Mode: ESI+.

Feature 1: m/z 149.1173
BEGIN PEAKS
56.9652 = 2
57.0339 = 4
59.0496 = 72 (C3H7O+ (C4H10O2 lost))
73.0650 = 100 (C4H9O+ (C3H8O2 lost))
80.0496 = 2
86.0601 = 35
93.0699 = 5
95.0491 = 3
103.0392 = 5
105.0334 = 12
108.0442 = 4
121.0284 = 2
121.0646 = 3
122.0601 = 2
126.0551 = 7
132.0441 = 5
END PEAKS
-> Ion C7H17O3+, likely [M+H]+ of C7H16O3; structure open. Likely class: Organooxygen compounds. (p = 0.98). RT = 1.4 min

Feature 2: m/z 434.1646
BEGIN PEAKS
61.0400 = 29
85.0283 = 6 (C4H5O2+)
114.0659 = 2
131.0488 = 16 (C9H7O+)
137.0595 = 8 (C8H9O2+)
144.0810 = 5
155.0705 = 3
163.0753 = 55 (C10H11O2+)
164.0796 = 2
177.0905 = 2
199.0600 = 8 (C9H11O5+)
205.0860 = 20 (C12H13O3+)
223.0965 = 100 (C12H15O4+)
224.1006 = 3
273.9759 = 2
END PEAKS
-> Ion C18H28NO11+, likely [M+NH4]+ of C18H24O11; structure open. (p = 0.98). RT = 1.4 min

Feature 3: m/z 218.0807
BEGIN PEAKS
61.0400 = 17
81.0338 = 9 (C5H5O+)
81.0701 = 7 (C6H9+)
84.0808 = 7
86.0965 = 8
89.0598 = 23
93.0699 = 15 (C7H9+)
95.0492 = 19 (C6H7O+)
95.0855 = 9
112.0756 = 9
113.0597 = 24 (C6H9O2+)
117.0697 = 7 (C9H9+)
119.0854 = 8 (C9H11+ (C3HNO3 lost))
123.0804 = 8
125.0959 = 7
133.0857 = 7
134.0601 = 7 (C8H8NO+ (C4H4O2 lost))
135.0803 = 17 (C9H11O+ (C3HNO2 lost))
137.0961 = 9
144.0808 = 100 (C10H10N+ (C2H2O3 lost))
145.0846 = 14
153.0908 = 24
154.1225 = 7
158.0812 = 7
160.0755 = 10 (C10H10NO+ (C2H2O2 lost))
163.0751 = 14 (C10H11O2+ (C2HNO lost))
165.0905 = 11
172.0755 = 19 (C11H10NO+ (CH2O2 lost))
176.0706 = 75 (C10H10NO2+ (C2H2O lost))
177.9673 = 7
181.0858 = 7
183.1012 = 12
190.0862 = 10 (C11H12NO2+ (CO lost))
200.0709 = 15 (C12H10NO2+ (H2O lost))
200.1279 = 16
218.0813 = 52 (C12H12NO3+ (precursor))
END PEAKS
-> Ion C12H12NO3+, likely [M+H]+ of C12H11NO3; structure open. Likely class: Indoles and derivatives. (p = 0.87). RT = 1.4 min

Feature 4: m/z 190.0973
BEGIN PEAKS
61.0401 = 7
68.0498 = 3
72.0810 = 9
81.0336 = 3
84.0444 = 5 (C4H6NO+)
91.0542 = 13 (C7H7+ (C3H5N3O lost))
116.0533 = 3
120.0808 = 100 (C8H10N+ (C2H2N2O lost))
121.0844 = 3
130.0499 = 8
131.0524 = 2
144.1019 = 8
146.0600 = 5 (C9H8NO+ (CH4N2 lost))
162.0550 = 78
162.1024 = 9 (C9H12N3+ (CO lost))
163.0587 = 5
172.0970 = 3
190.0971 = 34 (C10H12N3O+ (precursor))
END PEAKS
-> Ion formula C10H12N3O+; adduct and structure open. (p = 1.00). RT = 1.5 min

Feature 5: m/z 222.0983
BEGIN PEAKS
61.0400 = 2
105.0335 = 31
106.0368 = 4
147.0440 = 10
165.0646 = 100 (C6H7N5O+•)
166.0725 = 13 (C6H8N5O+ (C3H4O lost))
194.0923 = 7
222.0992 = 36 (C9H12N5O2+ (precursor))
END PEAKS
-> Ion formula C9H12N5O2+; adduct and structure open. Likely class: Pteridines and derivatives. (p = 0.93). RT = 1.3 min

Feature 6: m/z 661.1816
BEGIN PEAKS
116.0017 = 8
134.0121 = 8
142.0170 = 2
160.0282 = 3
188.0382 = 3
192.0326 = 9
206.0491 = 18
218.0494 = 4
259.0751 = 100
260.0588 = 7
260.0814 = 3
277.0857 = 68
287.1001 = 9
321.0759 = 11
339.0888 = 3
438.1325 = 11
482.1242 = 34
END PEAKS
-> No annotation. RT = 1.5 min

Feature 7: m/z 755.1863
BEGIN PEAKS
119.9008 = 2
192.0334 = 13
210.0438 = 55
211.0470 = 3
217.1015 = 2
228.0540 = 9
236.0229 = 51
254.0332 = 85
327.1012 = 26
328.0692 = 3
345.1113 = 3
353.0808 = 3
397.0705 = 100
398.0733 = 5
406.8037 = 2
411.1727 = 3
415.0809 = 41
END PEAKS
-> Not annotated. RT = 1.3 min

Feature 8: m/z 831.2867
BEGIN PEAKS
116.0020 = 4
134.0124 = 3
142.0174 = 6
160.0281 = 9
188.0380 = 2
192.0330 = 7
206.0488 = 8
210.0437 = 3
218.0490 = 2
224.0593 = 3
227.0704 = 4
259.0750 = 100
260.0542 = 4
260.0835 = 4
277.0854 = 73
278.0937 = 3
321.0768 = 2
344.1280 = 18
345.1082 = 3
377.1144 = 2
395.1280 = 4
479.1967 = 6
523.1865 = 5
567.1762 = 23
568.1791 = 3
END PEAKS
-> No annotation. RT = 1.5 min

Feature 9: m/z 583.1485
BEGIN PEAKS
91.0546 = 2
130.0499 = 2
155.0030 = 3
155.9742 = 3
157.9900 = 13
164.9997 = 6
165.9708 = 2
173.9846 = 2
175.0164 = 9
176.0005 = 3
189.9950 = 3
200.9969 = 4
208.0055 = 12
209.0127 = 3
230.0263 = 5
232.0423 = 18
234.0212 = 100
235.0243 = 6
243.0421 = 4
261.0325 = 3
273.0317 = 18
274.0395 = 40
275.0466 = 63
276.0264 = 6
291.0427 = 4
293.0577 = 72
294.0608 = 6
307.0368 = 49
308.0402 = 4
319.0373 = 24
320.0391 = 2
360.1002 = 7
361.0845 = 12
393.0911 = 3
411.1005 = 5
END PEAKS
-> No confident match or formula. RT = 1.5 min

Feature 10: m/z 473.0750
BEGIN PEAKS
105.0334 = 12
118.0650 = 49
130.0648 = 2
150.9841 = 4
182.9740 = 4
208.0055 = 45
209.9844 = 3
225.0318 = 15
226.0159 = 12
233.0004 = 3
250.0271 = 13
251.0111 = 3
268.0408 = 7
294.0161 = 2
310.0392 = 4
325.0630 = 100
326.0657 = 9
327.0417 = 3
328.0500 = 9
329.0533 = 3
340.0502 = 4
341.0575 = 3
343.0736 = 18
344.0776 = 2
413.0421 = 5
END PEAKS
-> Not annotated. RT = 1.3 min

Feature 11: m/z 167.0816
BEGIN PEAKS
57.0339 = 2
70.0653 = 3
73.0651 = 2
79.0542 = 3
80.0496 = 12 (C5H6N+ (C3H5NO2 lost))
83.0494 = 2
84.9598 = 5
85.0648 = 2
93.0699 = 6 (C7H9+ (CH2N2O2 lost))
96.0443 = 8 (C5H6NO+ (C3H5NO lost))
107.0855 = 8
108.0446 = 3
114.0662 = 6
120.0808 = 15
121.0283 = 7 (C7H5O2+ (CH6N2 lost))
121.0648 = 4
121.0759 = 14 (C7H9N2+ (CH2O2 lost))
121.0842 = 2
121.1010 = 7
123.0916 = 21 (C7H11N2+ (CO2 lost))
124.0505 = 18
125.0709 = 3
126.0549 = 4
138.0546 = 3
139.0866 = 100 (C7H11N2O+ (CO lost))
140.0909 = 4
142.0611 = 9
149.0712 = 2
149.0963 = 3
150.0550 = 2
167.0808 = 36 (C8H11N2O2+ (precursor))
END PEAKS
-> Ion C8H11N2O2+, likely [M+H]+ of C8H10N2O2; structure open. (p = 0.96). RT = 1.5 min

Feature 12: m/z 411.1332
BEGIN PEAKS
69.0337 = 2
73.0287 = 9 (C3H5O2+)
92.0494 = 6 (C6H6N+)
93.0572 = 3
94.0651 = 17 (C6H8N+)
105.0333 = 4 (C7H5O+)
106.0650 = 5 (C7H8N+)
108.0443 = 44 (C6H6NO+)
109.0477 = 2
110.0599 = 2
115.0388 = 4 (C5H7O3+)
118.0651 = 13 (C8H8N+)
121.0523 = 3
122.0603 = 4 (C7H8NO+)
122.0709 = 4 (C6H8N3+)
124.0392 = 13 (C6H6NO2+)
124.0869 = 35 (C6H10N3+)
134.0600 = 2
136.0758 = 3 (C8H10NO+)
144.0808 = 9 (C10H10N+)
153.0422 = 3
156.0113 = 10 (C6H6NO2S+)
172.0754 = 2
190.0863 = 3 (C11H12NO2+)
204.0438 = 64
206.0103 = 3
208.0969 = 9 (C11H14NO3+)
224.0919 = 19 (C11H14NO4+)
225.0969 = 2
226.1072 = 3 (C11H16NO4+)
240.0864 = 5 (C11H14NO5+)
279.0912 = 7 (C12H15N4O2S+)
288.0529 = 13 (C11H14NO6S+)
323.0694 = 5 (C14H15N2O5S+ (C3H8N2O lost))
328.0503 = 4
411.1331 = 100 (C17H23N4O6S+ (precursor))
END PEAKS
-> Ion C17H23N4O6S+, likely [M+H]+ of C17H22N4O6S; structure open. Likely class: Benzene and substituted derivatives. (p = 0.96). RT = 1.4 min.
Possible structures for C17H22N4O6S [M+H]+ (probability): Cc1cc(C)nc(NS(=O)(=O)c2ccc(NC3OCC(O)C(O)C3O)cc2)n1 (in silico): 22%; something else: 78%

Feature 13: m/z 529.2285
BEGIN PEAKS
83.0605 = 3
84.0445 = 13 (C4H6NO+)
91.0542 = 8 (C7H7+)
101.0710 = 3
129.0658 = 14 (C5H9N2O2+)
130.0499 = 100 (C5H8NO3+)
131.0535 = 2
136.0757 = 15 (C8H10NO+)
147.0764 = 12 (C5H11N2O3+)
247.1075 = 4 (C13H15N2O3+)
248.0912 = 7 (C13H14NO4+)
265.1171 = 30 (C13H17N2O4+)
287.0998 = 8
END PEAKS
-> Ion formula C26H33N4O8+; adduct and structure open. Likely class: Carboxylic acids and derivatives. (p = 1.00). RT = 1.5 min.
Possible structures for C13H16N2O4 [2M+H]+ (probability): Phenylacetylglutamine, NC(=O)CCC(NC(=O)Cc1ccccc1)C(=O)O: 30%; something else: 70%

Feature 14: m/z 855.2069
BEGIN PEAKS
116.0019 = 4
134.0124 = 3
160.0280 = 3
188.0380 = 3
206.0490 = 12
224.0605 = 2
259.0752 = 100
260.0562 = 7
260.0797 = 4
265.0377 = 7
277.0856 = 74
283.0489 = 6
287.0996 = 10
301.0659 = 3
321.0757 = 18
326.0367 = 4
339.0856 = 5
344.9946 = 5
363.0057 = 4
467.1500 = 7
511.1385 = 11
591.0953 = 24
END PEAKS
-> No confident match or formula. RT = 1.6 min

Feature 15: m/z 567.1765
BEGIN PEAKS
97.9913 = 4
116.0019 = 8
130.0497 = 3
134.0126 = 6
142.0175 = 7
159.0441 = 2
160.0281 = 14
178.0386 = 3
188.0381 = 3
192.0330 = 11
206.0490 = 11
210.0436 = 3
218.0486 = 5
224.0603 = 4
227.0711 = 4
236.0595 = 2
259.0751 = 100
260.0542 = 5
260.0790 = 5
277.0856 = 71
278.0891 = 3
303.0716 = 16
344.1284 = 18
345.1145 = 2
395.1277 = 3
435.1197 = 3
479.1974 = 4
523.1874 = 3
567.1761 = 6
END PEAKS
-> Unassigned. RT = 1.5 min

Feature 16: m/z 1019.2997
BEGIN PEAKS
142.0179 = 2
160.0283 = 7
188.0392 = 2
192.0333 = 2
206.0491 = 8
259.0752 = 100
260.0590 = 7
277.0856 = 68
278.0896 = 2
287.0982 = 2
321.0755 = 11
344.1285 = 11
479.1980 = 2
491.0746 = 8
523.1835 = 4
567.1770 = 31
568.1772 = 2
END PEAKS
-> Not annotated. RT = 1.6 min

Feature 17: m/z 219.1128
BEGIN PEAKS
55.0546 = 2
56.0500 = 4
61.0400 = 18
83.0605 = 11 (C4H7N2+)
84.0445 = 83 (C4H6NO+)
86.0964 = 3
89.0597 = 6
90.0550 = 2
90.9479 = 3
91.0542 = 50 (C7H7+)
95.0489 = 4 (C6H7O+)
97.1012 = 2
101.0709 = 8 (C4H9N2O+)
102.0549 = 10 (C4H8NO2+)
113.0597 = 6 (C6H9O2+)
133.0859 = 3
136.0757 = 100 (C8H10NO+ (C4H5NO lost))
137.0964 = 3
141.0908 = 3
144.0807 = 3
156.1018 = 2
161.0708 = 2
163.0756 = 3
172.0755 = 5 (C11H10NO+ (CH5NO lost))
173.0960 = 3
174.1127 = 2
176.0704 = 10 (C10H10NO2+ (C2H5N lost))
177.9668 = 6
200.0706 = 3
200.1282 = 4
202.0865 = 2
END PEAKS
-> Ion formula C12H15N2O2+; adduct and structure open. (p = 0.99). RT = 1.5 min

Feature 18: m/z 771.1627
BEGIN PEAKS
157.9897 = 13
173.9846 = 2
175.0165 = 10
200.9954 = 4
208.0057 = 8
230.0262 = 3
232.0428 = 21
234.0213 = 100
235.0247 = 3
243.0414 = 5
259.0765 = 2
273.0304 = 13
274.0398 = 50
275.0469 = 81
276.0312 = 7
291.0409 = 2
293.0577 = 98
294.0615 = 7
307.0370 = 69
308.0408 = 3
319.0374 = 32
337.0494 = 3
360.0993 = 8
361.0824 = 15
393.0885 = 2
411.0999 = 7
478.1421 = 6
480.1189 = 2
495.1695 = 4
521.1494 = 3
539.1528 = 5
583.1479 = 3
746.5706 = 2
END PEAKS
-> Unknown. RT = 1.6 min

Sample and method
Organism or sample type: Homo sapiens
Mass spectrometer: Q Exactive
Method: C18 RP-UHPLC, positive mode, Q Exactive
Material: urine
Project: IIN - Seed Urine Data
MassIVE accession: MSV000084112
